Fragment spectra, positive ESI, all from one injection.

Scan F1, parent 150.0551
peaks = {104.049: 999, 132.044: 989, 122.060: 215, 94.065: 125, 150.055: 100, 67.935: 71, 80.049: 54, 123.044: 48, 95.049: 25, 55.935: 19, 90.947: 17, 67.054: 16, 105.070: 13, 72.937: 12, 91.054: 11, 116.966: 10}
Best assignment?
Ion formula C8H8NO2+; adduct and structure open. Estimated probability 1.00. Observed at 3.4 min.
Assigned peaks: 150.055 C8H8NO2+ (precursor) | 132.044 C8H6NO+ (loss of H2O) | 123.044 C7H7O2+ (loss of HCN) | 122.060 C7H8NO+ (loss of CO) | 104.049 C7H6N+ (loss of CH2O2) | 94.065 C6H8N+ (loss of C2O2) | 80.049 C5H6N+ (loss of C3H2O2)

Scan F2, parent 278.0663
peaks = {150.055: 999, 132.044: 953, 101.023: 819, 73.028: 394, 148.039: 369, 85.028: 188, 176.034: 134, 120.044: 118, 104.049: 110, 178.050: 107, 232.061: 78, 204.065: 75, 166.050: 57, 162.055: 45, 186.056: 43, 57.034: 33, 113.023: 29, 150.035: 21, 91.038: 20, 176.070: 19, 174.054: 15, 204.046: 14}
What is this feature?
Ion formula C13H12NO6+; adduct and structure open. Estimated probability 0.97. Observed at 3.5 min.
Assigned peaks: 232.061 C12H10NO4+ (loss of CH2O2) | 204.065 C11H10NO3+ (loss of C2H2O3) | 186.056 C11H8NO2+ (loss of C2H4O4) | 178.050 C9H8NO3+ | 176.034 C9H6NO3+ | 166.050 C8H8NO3+ | 162.055 C9H8NO2+ | 150.055 C8H8NO2+ | 148.039 C8H6NO2+ | 132.044 C8H6NO+ | 120.044 C7H6NO+ | 104.049 C7H6N+ | 101.023 C4H5O3+ | 85.028 C4H5O2+ | 73.028 C3H5O2+

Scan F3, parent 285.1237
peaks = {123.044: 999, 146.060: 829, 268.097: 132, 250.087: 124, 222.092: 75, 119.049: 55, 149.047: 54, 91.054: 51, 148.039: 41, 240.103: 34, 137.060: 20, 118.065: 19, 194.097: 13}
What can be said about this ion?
Ion formula C16H17N2O3+; adduct and structure open. Estimated probability 0.97. Observed at 3.5 min.
Assigned peaks: 268.097 C16H14NO3+ (loss of NH3) | 250.087 C16H12NO2+ (loss of H2O + NH3) | 222.092 C15H12NO+ (loss of CH5NO2) | 148.039 C8H6NO2+ | 146.060 C9H8NO+ | 123.044 C7H7O2+ | 119.049 C8H7O+ | 91.054 C7H7+

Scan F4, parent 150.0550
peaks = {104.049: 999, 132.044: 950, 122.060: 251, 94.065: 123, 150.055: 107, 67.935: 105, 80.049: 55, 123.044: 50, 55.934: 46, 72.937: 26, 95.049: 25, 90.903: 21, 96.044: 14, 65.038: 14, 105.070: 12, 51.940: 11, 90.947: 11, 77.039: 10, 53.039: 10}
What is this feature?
Ion formula C8H8NO2+; adduct and structure open. Estimated probability 1.00. Observed at 3.5 min.
Assigned peaks: 150.055 C8H8NO2+ (precursor) | 132.044 C8H6NO+ (loss of H2O) | 123.044 C7H7O2+ (loss of HCN) | 122.060 C7H8NO+ (loss of CO) | 104.049 C7H6N+ (loss of CH2O2) | 94.065 C6H8N+ (loss of C2O2) | 80.049 C5H6N+ (loss of C3H2O2)

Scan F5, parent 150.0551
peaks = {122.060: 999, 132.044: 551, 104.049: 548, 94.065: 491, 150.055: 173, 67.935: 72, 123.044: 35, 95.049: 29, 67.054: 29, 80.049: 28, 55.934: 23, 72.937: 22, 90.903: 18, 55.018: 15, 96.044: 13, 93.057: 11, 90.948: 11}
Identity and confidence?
Ion formula C8H8NO2+; adduct and structure open. Estimated probability 1.00. Observed at 3.6 min.
Assigned peaks: 150.055 C8H8NO2+ (precursor) | 132.044 C8H6NO+ (loss of H2O) | 122.060 C7H8NO+ (loss of CO) | 104.049 C7H6N+ (loss of CH2O2) | 94.065 C6H8N+ (loss of C2O2)

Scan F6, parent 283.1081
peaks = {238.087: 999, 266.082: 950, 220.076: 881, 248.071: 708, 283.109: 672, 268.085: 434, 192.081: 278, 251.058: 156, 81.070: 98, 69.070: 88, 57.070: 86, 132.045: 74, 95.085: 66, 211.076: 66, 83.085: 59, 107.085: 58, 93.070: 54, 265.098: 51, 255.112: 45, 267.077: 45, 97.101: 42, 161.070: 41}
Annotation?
Ion C16H15N2O3+, likely [M+H]+ of C16H14N2O3; structure open. Estimated probability 0.96. Observed at 3.6 min.
Assigned peaks: 283.109 C16H15N2O3+ (precursor) | 268.085 C15H12N2O3+• | 267.077 C15H11N2O3+ (loss of CH4) | 266.082 C16H12NO3+ (loss of NH3) | 255.112 C15H15N2O2+ (loss of CO) | 251.058 C15H9NO3+• | 248.071 C16H10NO2+ (loss of H2O + NH3) | 238.087 C15H12NO2+ (loss of CH3NO) | 220.076 C15H10NO+ (loss of CH5NO2) | 192.081 C14H10N+ (loss of C2H5NO3) | 161.070 C9H9N2O+ | 132.045 C8H6NO+ | 107.085 C8H11+ | 93.070 C7H9+ | 81.070 C6H9+ | 69.070 C5H9+ | 57.070 C4H9+

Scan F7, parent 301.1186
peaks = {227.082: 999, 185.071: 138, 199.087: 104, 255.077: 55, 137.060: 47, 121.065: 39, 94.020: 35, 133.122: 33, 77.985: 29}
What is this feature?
Best ion formula, uncertain: C16H17N2O4+. Estimated probability 0.69. Observed at 3.6 min.
Assigned peaks: 255.077 C14H11N2O3+ (loss of C2H6O) | 227.082 C13H11N2O2+ (loss of C3H6O2) | 199.087 C12H11N2O+ | 185.071 C11H9N2O+ | 137.060 C8H9O2+

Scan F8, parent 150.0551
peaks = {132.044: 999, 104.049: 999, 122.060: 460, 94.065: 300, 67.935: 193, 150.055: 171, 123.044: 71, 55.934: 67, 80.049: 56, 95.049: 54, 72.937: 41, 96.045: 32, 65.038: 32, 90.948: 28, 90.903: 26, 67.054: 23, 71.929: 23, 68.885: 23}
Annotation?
Ion formula C8H8NO2+; adduct and structure open. May be an in-source fragment. Estimated probability 1.00. Observed at 3.7 min.
Assigned peaks: 150.055 C8H8NO2+ (precursor) | 132.044 C8H6NO+ (loss of H2O) | 123.044 C7H7O2+ (loss of HCN) | 122.060 C7H8NO+ (loss of CO) | 104.049 C7H6N+ (loss of CH2O2) | 95.049 C6H7O+ (loss of C2HNO) | 94.065 C6H8N+ (loss of C2O2) | 80.049 C5H6N+ (loss of C3H2O2)

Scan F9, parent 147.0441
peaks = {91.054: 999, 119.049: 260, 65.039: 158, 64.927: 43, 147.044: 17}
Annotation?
Ion formula C9H7O2+; adduct and structure open. Estimated probability 1.00. Observed at 3.7 min.
Assigned peaks: 147.044 C9H7O2+ (precursor) | 119.049 C8H7O+ (loss of CO) | 91.054 C7H7+ (loss of C2O2) | 65.039 C5H5+ (loss of C4H2O2)

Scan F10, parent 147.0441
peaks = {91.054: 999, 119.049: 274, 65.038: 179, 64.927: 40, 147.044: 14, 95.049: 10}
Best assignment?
Ion formula C9H7O2+; adduct and structure open. Estimated probability 1.00. Observed at 3.8 min.
Assigned peaks: 147.044 C9H7O2+ (precursor) | 119.049 C8H7O+ (loss of CO) | 91.054 C7H7+ (loss of C2O2) | 65.038 C5H5+ (loss of C4H2O2)

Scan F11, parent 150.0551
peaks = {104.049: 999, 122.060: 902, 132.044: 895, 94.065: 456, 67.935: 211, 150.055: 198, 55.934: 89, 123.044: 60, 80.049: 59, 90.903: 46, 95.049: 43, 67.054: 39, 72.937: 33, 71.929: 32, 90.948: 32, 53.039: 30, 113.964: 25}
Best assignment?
Ion formula C8H8NO2+; adduct and structure open. Estimated probability 1.00. Observed at 3.8 min.
Assigned peaks: 150.055 C8H8NO2+ (precursor) | 132.044 C8H6NO+ (loss of H2O) | 123.044 C7H7O2+ (loss of HCN) | 122.060 C7H8NO+ (loss of CO) | 104.049 C7H6N+ (loss of CH2O2) | 95.049 C6H7O+ (loss of C2HNO) | 94.065 C6H8N+ (loss of C2O2) | 80.049 C5H6N+ (loss of C3H2O2)

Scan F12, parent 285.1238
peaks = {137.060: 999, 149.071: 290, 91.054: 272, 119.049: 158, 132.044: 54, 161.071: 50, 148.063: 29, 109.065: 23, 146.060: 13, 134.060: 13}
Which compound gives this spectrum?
Ion C16H17N2O3+, likely [M+H]+ of C16H16N2O3; structure open. Estimated probability 0.94. Observed at 3.8 min.
Assigned peaks: 161.071 C9H9N2O+ | 149.071 C8H9N2O+ | 137.060 C8H9O2+ | 132.044 C8H6NO+ | 119.049 C8H7O+ | 91.054 C7H7+

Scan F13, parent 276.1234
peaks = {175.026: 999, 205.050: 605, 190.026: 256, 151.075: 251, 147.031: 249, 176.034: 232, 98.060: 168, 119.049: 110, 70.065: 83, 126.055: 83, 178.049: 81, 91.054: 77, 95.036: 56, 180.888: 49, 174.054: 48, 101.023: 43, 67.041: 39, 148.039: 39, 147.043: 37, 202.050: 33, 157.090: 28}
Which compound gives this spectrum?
Best ion formula, uncertain: C15H18NO4+. Estimated probability 0.70. Observed at 3.8 min.
Assigned peaks: 205.050 C11H9O4+ (loss of C4H9N) | 190.026 C10H6O4+• | 178.049 C9H8NO3+ (loss of C6H10O) | 176.034 C9H6NO3+ | 175.026 C9H5NO3+• | 174.054 C10H8NO2+ | 151.075 C9H11O2+ | 147.031 C8H5NO2+• | 126.055 C6H8NO2+ | 119.049 C8H7O+ | 101.023 C4H5O3+ | 98.060 C5H8NO+ | 91.054 C7H7+ | 70.065 C4H8N+

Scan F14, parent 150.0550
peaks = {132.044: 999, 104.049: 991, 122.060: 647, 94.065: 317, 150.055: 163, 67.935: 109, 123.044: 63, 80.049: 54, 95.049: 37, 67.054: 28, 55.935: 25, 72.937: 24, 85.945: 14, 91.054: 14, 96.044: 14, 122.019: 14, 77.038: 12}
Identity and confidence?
Ion formula C8H8NO2+; adduct and structure open. Estimated probability 1.00. Observed at 3.8 min.
Assigned peaks: 150.055 C8H8NO2+ (precursor) | 132.044 C8H6NO+ (loss of H2O) | 123.044 C7H7O2+ (loss of HCN) | 122.060 C7H8NO+ (loss of CO) | 104.049 C7H6N+ (loss of CH2O2) | 94.065 C6H8N+ (loss of C2O2) | 80.049 C5H6N+ (loss of C3H2O2)

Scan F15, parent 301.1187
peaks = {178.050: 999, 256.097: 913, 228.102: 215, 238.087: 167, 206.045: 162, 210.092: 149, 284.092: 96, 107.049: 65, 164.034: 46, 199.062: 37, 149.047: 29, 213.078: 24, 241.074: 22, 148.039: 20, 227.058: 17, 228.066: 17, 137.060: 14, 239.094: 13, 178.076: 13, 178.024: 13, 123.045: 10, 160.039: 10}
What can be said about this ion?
Ion formula C16H17N2O4+; adduct and structure open. Estimated probability 0.99. Observed at 3.9 min.
Assigned peaks: 284.092 C16H14NO4+ (loss of NH3) | 256.097 C15H14NO3+ (loss of CH3NO) | 238.087 C15H12NO2+ (loss of CH5NO2) | 228.102 C14H14NO2+ (loss of C2H3NO2) | 210.092 C14H12NO+ (loss of C2H5NO3) | 206.045 C10H8NO4+ (loss of C6H9N) | 178.050 C9H8NO3+ | 164.034 C8H6NO3+ | 107.049 C7H7O+

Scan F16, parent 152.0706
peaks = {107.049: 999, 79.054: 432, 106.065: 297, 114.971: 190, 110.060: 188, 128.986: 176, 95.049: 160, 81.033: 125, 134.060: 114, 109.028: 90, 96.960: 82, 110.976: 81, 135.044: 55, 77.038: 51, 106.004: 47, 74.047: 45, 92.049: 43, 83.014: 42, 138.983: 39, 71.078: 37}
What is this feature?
Ion formula C8H10NO2+; adduct and structure open. Estimated probability 1.00. Observed at 3.9 min.
Assigned peaks: 135.044 C8H7O2+ (loss of NH3) | 134.060 C8H8NO+ (loss of H2O) | 110.060 C6H8NO+ (loss of C2H2O) | 109.028 C6H5O2+ (loss of C2H5N) | 107.049 C7H7O+ (loss of CH3NO) | 106.065 C7H8N+ (loss of CH2O2) | 95.049 C6H7O+ (loss of C2H3NO) | 92.049 C6H6N+ (loss of C2H4O2) | 81.033 C5H5O+ (loss of C3H5NO) | 79.054 C6H7+ (loss of C2H3NO2) | 77.038 C6H5+ (loss of C2H5NO2)

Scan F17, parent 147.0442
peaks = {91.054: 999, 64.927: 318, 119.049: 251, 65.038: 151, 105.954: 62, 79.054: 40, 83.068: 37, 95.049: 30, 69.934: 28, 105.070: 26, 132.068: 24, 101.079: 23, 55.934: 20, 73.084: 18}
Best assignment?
Ion formula C9H7O2+; adduct and structure open. Estimated probability 1.00. Observed at 4.0 min.
Assigned peaks: 119.049 C8H7O+ (loss of CO) | 91.054 C7H7+ (loss of C2O2) | 65.038 C5H5+ (loss of C4H2O2)

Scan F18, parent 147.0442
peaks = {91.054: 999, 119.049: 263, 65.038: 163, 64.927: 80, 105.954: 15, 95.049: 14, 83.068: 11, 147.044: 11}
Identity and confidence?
Ion formula C9H7O2+; adduct and structure open. Estimated probability 1.00. Observed at 4.1 min.
Assigned peaks: 147.044 C9H7O2+ (precursor) | 119.049 C8H7O+ (loss of CO) | 91.054 C7H7+ (loss of C2O2) | 65.038 C5H5+ (loss of C4H2O2)

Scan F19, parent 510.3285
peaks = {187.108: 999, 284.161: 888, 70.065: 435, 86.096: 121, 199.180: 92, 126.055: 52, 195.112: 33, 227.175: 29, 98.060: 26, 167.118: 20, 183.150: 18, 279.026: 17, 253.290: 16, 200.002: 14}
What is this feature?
Ion C25H44N5O6+, likely [M+H]+ of C25H43N5O6; structure open. Likely class: Polypeptides. Estimated probability 0.98. Observed at 4.1 min.
Assigned peaks: 284.161 C13H22N3O4+ | 199.180 C11H23N2O+ | 187.108 C8H15N2O3+ | 126.055 C6H8NO2+ | 86.096 C5H12N+ | 70.065 C4H8N+
Chance of each structure for C25H43N5O6 [M+H]+: CCC(C)C(N)C(=O)NC(C(=O)N1CCCC1C(=O)N1CCCC1C(=O)NC(C)C(=O)O)C(C)CC (in silico) 4% | CC(C)CC(N)C(=O)NC(CC(C)C)C(=O)N1CCCC1C(=O)N1CCCC1C(=O)NC(C)C(=O)O (in silico) 4% | CCC(C)C(NC(=O)C(N)CC(C)C)C(=O)N1CCCC1C(=O)N1CCCC1C(=O)NC(C)C(=O)O (in silico) 4% | other 88%

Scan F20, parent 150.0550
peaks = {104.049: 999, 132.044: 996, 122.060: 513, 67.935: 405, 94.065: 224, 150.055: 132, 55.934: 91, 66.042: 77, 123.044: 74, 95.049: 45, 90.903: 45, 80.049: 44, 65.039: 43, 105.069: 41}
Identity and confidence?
Ion formula C8H8NO2+; adduct and structure open. Estimated probability 1.00. Observed at 4.2 min.
Assigned peaks: 150.055 C8H8NO2+ (precursor) | 132.044 C8H6NO+ (loss of H2O) | 123.044 C7H7O2+ (loss of HCN) | 122.060 C7H8NO+ (loss of CO) | 104.049 C7H6N+ (loss of CH2O2) | 95.049 C6H7O+ (loss of C2HNO) | 94.065 C6H8N+ (loss of C2O2) | 80.049 C5H6N+ (loss of C3H2O2) | 65.039 C5H5+ (loss of C3H3NO2)

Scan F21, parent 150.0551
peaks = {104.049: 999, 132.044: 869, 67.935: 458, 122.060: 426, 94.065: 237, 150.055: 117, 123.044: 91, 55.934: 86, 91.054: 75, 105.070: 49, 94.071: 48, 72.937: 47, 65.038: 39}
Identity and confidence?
Ion C8H8NO2+, likely [M+H]+ of C8H7NO2; structure open. Estimated probability 0.95. Observed at 4.2 min.
Assigned peaks: 150.055 C8H8NO2+ (precursor) | 132.044 C8H6NO+ (loss of H2O) | 123.044 C7H7O2+ (loss of HCN) | 122.060 C7H8NO+ (loss of CO) | 104.049 C7H6N+ (loss of CH2O2) | 94.065 C6H8N+ (loss of C2O2) | 91.054 C7H7+ (loss of CHNO2)
Chance of each structure for C8H7NO2 [M+H]+: 5,6-Dihydroxyindole, Oc1cc2cc[nH]c2cc1O 31% | 3H-indole-2,3-diol, OC1=Nc2ccccc2C1O 4% | other 65%

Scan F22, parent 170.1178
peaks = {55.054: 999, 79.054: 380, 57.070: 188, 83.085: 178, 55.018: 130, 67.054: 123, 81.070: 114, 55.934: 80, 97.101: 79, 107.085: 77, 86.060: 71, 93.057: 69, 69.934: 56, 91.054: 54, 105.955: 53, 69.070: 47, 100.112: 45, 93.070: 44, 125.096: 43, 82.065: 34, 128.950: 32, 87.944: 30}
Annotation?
Level 3: related to the [M+H-H2O]+ ion of Azelaic acid, O=C(O)CCCCCCCC(=O)O, with +HN -O (-0.9840 Da). (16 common, 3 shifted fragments) Ion formula C9H16NO2+. Probably O replaced by NH (such as acid to amide); the site is not known. Treat the relationship as a lead only. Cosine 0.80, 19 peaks. Observed at 4.2 min.
Assigned peaks: 125.096 C8H13O+ (loss of CH3NO) | 107.085 C8H11+ (loss of CH5NO2) | 100.112 C6H14N+ (loss of C3H2O2) | 97.101 C7H13+ (loss of C2H3NO2) | 93.070 C7H9+ (loss of C2H7NO2) | 91.054 C7H7+ (loss of C2H9NO2) | 86.060 C4H8NO+ (loss of C5H8O) | 83.085 C6H11+ (loss of C3H5NO2) | 82.065 C5H8N+ (loss of C4H8O2) | 81.070 C6H9+ (loss of C3H7NO2) | 79.054 C6H7+ (loss of C3H9NO2) | 69.070 C5H9+ | 67.054 C5H7+ | 55.054 C4H7+ | 55.018 C3H3O+

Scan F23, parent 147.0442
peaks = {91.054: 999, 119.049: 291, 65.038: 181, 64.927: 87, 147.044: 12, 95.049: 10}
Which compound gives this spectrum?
Ion formula C9H7O2+; adduct and structure open. Estimated probability 1.00. Observed at 4.3 min.
Assigned peaks: 147.044 C9H7O2+ (precursor) | 119.049 C8H7O+ (loss of CO) | 91.054 C7H7+ (loss of C2O2) | 65.038 C5H5+ (loss of C4H2O2)

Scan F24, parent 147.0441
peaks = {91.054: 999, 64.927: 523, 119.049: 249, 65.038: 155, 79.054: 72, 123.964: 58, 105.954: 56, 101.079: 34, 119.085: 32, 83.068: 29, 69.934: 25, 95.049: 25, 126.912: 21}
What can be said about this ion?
Ion formula C9H7O2+; adduct and structure open. Estimated probability 1.00. Observed at 4.3 min.
Assigned peaks: 119.049 C8H7O+ (loss of CO) | 91.054 C7H7+ (loss of C2O2) | 65.038 C5H5+ (loss of C4H2O2)

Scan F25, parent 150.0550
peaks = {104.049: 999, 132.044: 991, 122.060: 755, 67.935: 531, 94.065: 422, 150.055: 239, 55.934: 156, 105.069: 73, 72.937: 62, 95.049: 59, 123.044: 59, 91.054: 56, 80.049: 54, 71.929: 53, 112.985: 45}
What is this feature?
Ion formula C8H8NO2+; adduct and structure open. Estimated probability 1.00. Observed at 4.4 min.
Assigned peaks: 150.055 C8H8NO2+ (precursor) | 132.044 C8H6NO+ (loss of H2O) | 123.044 C7H7O2+ (loss of HCN) | 122.060 C7H8NO+ (loss of CO) | 104.049 C7H6N+ (loss of CH2O2) | 95.049 C6H7O+ (loss of C2HNO) | 94.065 C6H8N+ (loss of C2O2) | 91.054 C7H7+ (loss of CHNO2) | 80.049 C5H6N+ (loss of C3H2O2)

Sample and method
Species: Piper
MS platform: Orbitrap ID-X
Preparation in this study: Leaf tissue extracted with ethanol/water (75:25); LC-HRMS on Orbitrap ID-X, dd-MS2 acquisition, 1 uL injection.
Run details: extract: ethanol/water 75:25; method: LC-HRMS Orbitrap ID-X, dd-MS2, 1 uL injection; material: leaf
Dataset: Piper Plants LC-HRMS Screening
Accession: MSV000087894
